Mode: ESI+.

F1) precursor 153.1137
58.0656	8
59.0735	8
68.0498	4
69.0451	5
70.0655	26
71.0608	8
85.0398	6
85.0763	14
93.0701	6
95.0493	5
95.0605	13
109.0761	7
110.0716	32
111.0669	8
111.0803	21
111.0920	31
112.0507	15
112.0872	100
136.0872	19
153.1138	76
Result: Composition C7H13N4+; not identified further. RT 7.9 min.
Assigned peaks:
  58.0656: C3H8N+
  68.0498: C4H6N+
  69.0451: C3H5N2+
  70.0655: C4H8N+
  71.0608: C3H7N2+
  85.0763: C4H9N2+
  95.0605: C5H7N2+
  109.0761: C6H9N2+
  110.0716: C5H8N3+
  111.0669: C4H7N4+
  111.0920: C6H11N2+
  112.0872: C5H10N3+
  136.0872: C7H10N3+
  153.1138: precursor

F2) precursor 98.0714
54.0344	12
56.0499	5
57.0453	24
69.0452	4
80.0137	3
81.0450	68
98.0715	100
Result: Composition C4H8N3+; not identified further. RT 7.2 min.
Assigned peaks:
  54.0344: C3H4N+
  56.0499: C3H6N+
  57.0453: C2H5N2+
  69.0452: C3H5N2+
  81.0450: C4H5N2+
  98.0715: precursor

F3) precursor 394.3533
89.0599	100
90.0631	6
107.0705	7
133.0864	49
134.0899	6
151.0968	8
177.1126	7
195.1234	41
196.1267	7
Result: Likely formula C21H44O5 ([M+NH4]+, ion C21H48NO5+). RT 6.8 min.
Assigned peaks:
  107.0705: C4H11O3+
  151.0968: C6H15O4+
  195.1234: C8H19O5+
Structure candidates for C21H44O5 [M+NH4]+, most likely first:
  2-[2-[2-(2-tridecoxyethoxy)ethoxy]ethoxy]ethanol, CCCCCCCCCCCCCOCCOCCOCCOCCO (13%)
  2-[2-[2-(2-tridecan-7-yloxyethoxy)ethoxy]ethoxy]ethanol, CCCCCCC(CCCCCC)OCCOCCOCCOCCO (6%)
  CCCCCCCCCCCC(C)OCCOCCOCCOCCO (in silico) (4%)
  none of these (77%)

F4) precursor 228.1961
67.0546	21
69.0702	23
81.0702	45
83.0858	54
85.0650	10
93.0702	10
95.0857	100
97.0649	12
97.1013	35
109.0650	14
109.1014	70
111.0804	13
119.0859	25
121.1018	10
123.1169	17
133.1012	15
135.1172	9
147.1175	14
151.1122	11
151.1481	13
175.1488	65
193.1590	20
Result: Composition C13H26NO2+; not identified further. Class: Fatty Acyls. RT 7.3 min.
Assigned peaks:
  67.0546: C5H7+
  69.0702: C5H9+
  81.0702: C6H9+
  83.0858: C6H11+
  85.0650: C5H9O+
  93.0702: C7H9+
  95.0857: C7H11+
  97.0649: C6H9O+
  97.1013: C7H13+
  109.0650: C7H9O+
  109.1014: C8H13+
  111.0804: C7H11O+
  119.0859: C9H11+
  121.1018: C9H13+
  123.1169: C9H15+
  133.1012: C10H13+
  135.1172: C10H15+
  147.1175: C11H15+
  151.1122: C10H15O+
  151.1481: C11H19+
  175.1488: C13H19+
  193.1590: C13H21O+

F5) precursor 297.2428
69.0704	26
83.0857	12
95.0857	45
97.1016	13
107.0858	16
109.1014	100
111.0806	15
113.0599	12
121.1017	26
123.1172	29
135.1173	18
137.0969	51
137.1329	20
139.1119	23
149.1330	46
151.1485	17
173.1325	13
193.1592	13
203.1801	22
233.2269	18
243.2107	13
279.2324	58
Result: Composition C18H33O3+; not identified further. RT 5.7 min.
Assigned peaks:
  69.0704: C5H9+
  83.0857: C6H11+
  95.0857: C7H11+
  97.1016: C7H13+
  107.0858: C8H11+
  109.1014: C8H13+
  111.0806: C7H11O+
  113.0599: C6H9O2+
  121.1017: C9H13+
  123.1172: C9H15+
  135.1173: C10H15+
  137.0969: C9H13O+
  137.1329: C10H17+
  139.1119: C9H15O+
  149.1330: C11H17+
  151.1485: C11H19+
  193.1592: C13H21O+
  203.1801: C15H23+
  233.2269: C17H29+
  243.2107: C18H27+
  279.2324: C18H31O2+

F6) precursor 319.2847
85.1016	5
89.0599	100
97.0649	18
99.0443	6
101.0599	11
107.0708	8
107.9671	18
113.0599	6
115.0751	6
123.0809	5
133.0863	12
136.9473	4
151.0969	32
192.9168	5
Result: [M+H]+ of C18H38O4. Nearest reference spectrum Triethylene Glycol Monododecyl Ether, CCCCCCCCCCCCOCCOCCOCCO; the fit is partial, so an isomer is as likely. Chain isomers are possible. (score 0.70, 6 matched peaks). RT 6.4 min.
Assigned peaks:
  85.1016: C6H13+
  107.0708: C4H11O3+
  151.0969: C6H15O4+

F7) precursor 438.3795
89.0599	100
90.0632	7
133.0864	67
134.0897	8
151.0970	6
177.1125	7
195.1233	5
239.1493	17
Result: Likely formula C23H48O6 ([M+NH4]+, ion C23H52NO6+). Class: Organooxygen compounds. RT 6.7 min.
Assigned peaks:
  151.0970: C6H15O4+
  195.1233: C8H19O5+
  239.1493: C10H23O6+
Structure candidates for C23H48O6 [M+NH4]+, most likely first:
  2-[2-[2-[2-(2-tridecoxyethoxy)ethoxy]ethoxy]ethoxy]ethanol, CCCCCCCCCCCCCOCCOCCOCCOCCOCCO (13%)
  CCCCCCCCCCCC(C)OCCOCCOCCOCCOCCO (in silico) (8%)
  CCCCCCCC(CCCCC)OCCOCCOCCOCCOCCO (3%)
  none of these (76%)

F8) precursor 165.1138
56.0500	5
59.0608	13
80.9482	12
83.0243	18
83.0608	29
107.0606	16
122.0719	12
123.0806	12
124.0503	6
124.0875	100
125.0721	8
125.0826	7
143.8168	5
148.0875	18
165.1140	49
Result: Composition C8H13N4+; not identified further. RT 7.9 min.
Assigned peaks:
  56.0500: C3H6N+
  59.0608: C2H7N2+
  83.0608: C4H7N2+
  107.0606: C6H7N2+
  122.0719: C6H8N3+
  124.0875: C6H10N3+
  125.0826: C5H9N4+
  148.0875: C8H10N3+
  165.1140: precursor

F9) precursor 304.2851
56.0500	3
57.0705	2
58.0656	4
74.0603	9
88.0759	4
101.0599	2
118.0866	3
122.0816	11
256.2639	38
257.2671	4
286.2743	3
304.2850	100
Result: Composition C17H38NO3+; not identified further. Class: Organonitrogen compounds. RT 4.8 min.
Assigned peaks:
  56.0500: C3H6N+
  57.0705: C4H9+
  58.0656: C3H8N+
  74.0603: C3H8NO+
  88.0759: C4H10NO+
  101.0599: C5H9O2+
  118.0866: C5H12NO2+
  122.0816: C4H12NO3+
  256.2639: C16H34NO+
  286.2743: C17H36NO2+
  304.2850: precursor

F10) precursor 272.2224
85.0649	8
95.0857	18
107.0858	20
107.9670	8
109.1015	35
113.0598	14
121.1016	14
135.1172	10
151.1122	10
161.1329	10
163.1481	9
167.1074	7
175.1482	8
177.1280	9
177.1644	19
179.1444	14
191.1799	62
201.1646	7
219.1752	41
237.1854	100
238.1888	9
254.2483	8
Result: Likely formula C15H26O3 ([M+NH4]+, ion C15H30NO3+). RT 4.8 min.
Assigned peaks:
  85.0649: C5H9O+
  95.0857: C7H11+
  107.0858: C8H11+
  109.1015: C8H13+
  113.0598: C6H9O2+
  121.1016: C9H13+
  135.1172: C10H15+
  161.1329: C12H17+
  163.1481: C12H19+
  175.1482: C13H19+
  177.1280: C12H17O+
  177.1644: C13H21+
  179.1444: C12H19O+
  191.1799: C14H23+
  201.1646: C15H21+
  219.1752: C15H23O+
  237.1854: C15H25O2+

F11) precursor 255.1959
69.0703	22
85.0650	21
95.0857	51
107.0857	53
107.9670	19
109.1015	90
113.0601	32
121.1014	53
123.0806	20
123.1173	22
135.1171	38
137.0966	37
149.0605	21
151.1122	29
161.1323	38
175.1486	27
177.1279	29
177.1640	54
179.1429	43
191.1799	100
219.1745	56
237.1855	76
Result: Composition C15H27O3+; not identified further. RT 4.8 min.
Assigned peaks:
  69.0703: C5H9+
  85.0650: C5H9O+
  95.0857: C7H11+
  107.0857: C8H11+
  109.1015: C8H13+
  113.0601: C6H9O2+
  121.1014: C9H13+
  123.0806: C8H11O+
  123.1173: C9H15+
  135.1171: C10H15+
  137.0966: C9H13O+
  151.1122: C10H15O+
  161.1323: C12H17+
  175.1486: C13H19+
  177.1279: C12H17O+
  177.1640: C13H21+
  179.1429: C12H19O+
  191.1799: C14H23+
  219.1745: C15H23O+
  237.1855: C15H25O2+

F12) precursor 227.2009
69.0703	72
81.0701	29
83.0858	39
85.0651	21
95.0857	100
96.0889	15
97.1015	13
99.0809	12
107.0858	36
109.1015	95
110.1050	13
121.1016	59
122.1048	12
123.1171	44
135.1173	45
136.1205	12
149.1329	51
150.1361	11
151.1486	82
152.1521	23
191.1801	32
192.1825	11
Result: Likely formula C14H26O2 ([M+H]+, ion C14H27O2+). RT 5.1 min.
Assigned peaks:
  69.0703: C5H9+
  81.0701: C6H9+
  83.0858: C6H11+
  85.0651: C5H9O+
  95.0857: C7H11+
  97.1015: C7H13+
  99.0809: C6H11O+
  107.0858: C8H11+
  109.1015: C8H13+
  121.1016: C9H13+
  123.1171: C9H15+
  149.1329: C11H17+
  151.1486: C11H19+
  191.1801: C14H23+

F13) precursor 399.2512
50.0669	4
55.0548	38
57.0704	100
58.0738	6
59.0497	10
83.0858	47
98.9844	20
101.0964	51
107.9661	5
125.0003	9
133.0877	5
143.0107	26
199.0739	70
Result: Putatively Tri(butoxyethyl)phosphate (C18H39O7P, [M+H]+): CCCCOCCOP(=O)(OCCOCCCC)OCCOCCCC. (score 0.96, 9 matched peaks). RT 6.0 min.
Assigned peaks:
  55.0548: C4H7+
  57.0704: C4H9+
  59.0497: C3H7O+
  83.0858: C6H11+
  98.9844: H4O4P+
  101.0964: C6H13O+
  125.0003: C2H6O4P+
  143.0107: C2H8O5P+
  199.0739: C6H16O5P+

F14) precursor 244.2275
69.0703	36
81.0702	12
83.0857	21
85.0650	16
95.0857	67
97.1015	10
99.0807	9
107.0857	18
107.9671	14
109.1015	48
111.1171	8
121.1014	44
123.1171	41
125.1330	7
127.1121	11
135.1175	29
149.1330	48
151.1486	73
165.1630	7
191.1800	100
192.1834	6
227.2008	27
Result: Composition C14H30NO2+; not identified further. RT 5.1 min.
Assigned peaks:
  69.0703: C5H9+
  81.0702: C6H9+
  83.0857: C6H11+
  85.0650: C5H9O+
  95.0857: C7H11+
  97.1015: C7H13+
  99.0807: C6H11O+
  107.0857: C8H11+
  109.1015: C8H13+
  111.1171: C8H15+
  121.1014: C9H13+
  123.1171: C9H15+
  125.1330: C9H17+
  127.1121: C8H15O+
  149.1330: C11H17+
  151.1486: C11H19+
  191.1800: C14H23+
  227.2008: C14H27O2+

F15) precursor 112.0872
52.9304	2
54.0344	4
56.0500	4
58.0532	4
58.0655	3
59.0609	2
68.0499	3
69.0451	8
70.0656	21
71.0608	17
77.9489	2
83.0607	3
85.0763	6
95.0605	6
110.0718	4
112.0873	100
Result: Composition C5H10N3+; not identified further. RT 7.9 min.
Assigned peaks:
  54.0344: C3H4N+
  56.0500: C3H6N+
  58.0655: C3H8N+
  59.0609: C2H7N2+
  68.0499: C4H6N+
  69.0451: C3H5N2+
  70.0656: C4H8N+
  71.0608: C3H7N2+
  83.0607: C4H7N2+
  85.0763: C4H9N2+
  95.0605: C5H7N2+
  112.0873: precursor

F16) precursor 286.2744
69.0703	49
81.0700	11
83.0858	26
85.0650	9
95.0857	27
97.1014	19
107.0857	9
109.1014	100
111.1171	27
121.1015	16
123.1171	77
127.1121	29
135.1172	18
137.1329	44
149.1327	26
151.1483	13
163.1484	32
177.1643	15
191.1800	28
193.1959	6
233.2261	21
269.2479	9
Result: Likely formula C17H32O2 ([M+NH4]+, ion C17H36NO2+). RT 6.0 min.
Assigned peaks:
  69.0703: C5H9+
  81.0700: C6H9+
  83.0858: C6H11+
  85.0650: C5H9O+
  95.0857: C7H11+
  97.1014: C7H13+
  107.0857: C8H11+
  109.1014: C8H13+
  111.1171: C8H15+
  121.1015: C9H13+
  123.1171: C9H15+
  127.1121: C8H15O+
  135.1172: C10H15+
  137.1329: C10H17+
  149.1327: C11H17+
  151.1483: C11H19+
  191.1800: C14H23+
  193.1959: C14H25+
  233.2261: C17H29+
  269.2479: C17H33O2+

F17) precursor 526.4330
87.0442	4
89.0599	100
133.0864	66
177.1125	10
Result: Likely formula C27H56O8 ([M+NH4]+, ion C27H60NO8+). RT 6.7 min.
Assigned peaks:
  87.0442: C4H7O2+
Structure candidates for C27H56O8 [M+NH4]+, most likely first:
  CCCCCCCCCCCCCOCCOCCOCCOCCOCCOCCOCCO (19%)
  CCCCCCCCCCCC(C)OCCOCCOCCOCCOCCOCCOCCO (in silico) (10%)
  none of these (71%)

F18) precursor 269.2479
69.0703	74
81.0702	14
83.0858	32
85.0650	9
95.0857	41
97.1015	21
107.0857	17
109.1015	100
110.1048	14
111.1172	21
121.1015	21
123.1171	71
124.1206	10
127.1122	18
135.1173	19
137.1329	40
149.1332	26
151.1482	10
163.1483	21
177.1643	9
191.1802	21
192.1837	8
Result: Likely formula C17H32O2 ([M+H]+, ion C17H33O2+). RT 6.0 min.
Assigned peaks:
  69.0703: C5H9+
  81.0702: C6H9+
  83.0858: C6H11+
  85.0650: C5H9O+
  95.0857: C7H11+
  97.1015: C7H13+
  107.0857: C8H11+
  109.1015: C8H13+
  111.1172: C8H15+
  121.1015: C9H13+
  123.1171: C9H15+
  127.1122: C8H15O+
  135.1173: C10H15+
  137.1329: C10H17+
  151.1482: C11H19+
  191.1802: C14H23+
Structure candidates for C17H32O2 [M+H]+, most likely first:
  CC(O)CC1C(C)(O)CCC2C(C)(C)CCCC21C (16%)
  none of these (84%)

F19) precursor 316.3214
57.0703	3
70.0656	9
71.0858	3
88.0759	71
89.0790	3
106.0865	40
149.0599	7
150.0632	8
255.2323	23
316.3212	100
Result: Composition C19H42NO2+; not identified further. RT 5.2 min.
Assigned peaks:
  57.0703: C4H9+
  71.0858: C5H11+
  316.3212: precursor

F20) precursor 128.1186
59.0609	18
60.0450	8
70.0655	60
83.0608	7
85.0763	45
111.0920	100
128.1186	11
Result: Composition C6H14N3+; not identified further. RT 7.9 min.
Assigned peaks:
  59.0609: C2H7N2+
  70.0655: C4H8N+
  83.0608: C4H7N2+
  85.0763: C4H9N2+
  111.0920: C6H11N2+
  128.1186: precursor
Structure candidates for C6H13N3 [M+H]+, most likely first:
  2-(2-methyl-4,5-dihydroimidazol-1-yl)ethanamine, CC1=NCCN1CCN (10%)
  none of these (90%)

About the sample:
Organism or sample type: Homo sapiens
Acquired on: Q Exactive
Treatment: no bleaching (control)
Method: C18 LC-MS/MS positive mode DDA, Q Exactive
Material: tooth crown (enamel and dentin)
Data set: phase 3 300 human teeth samples
Keywords: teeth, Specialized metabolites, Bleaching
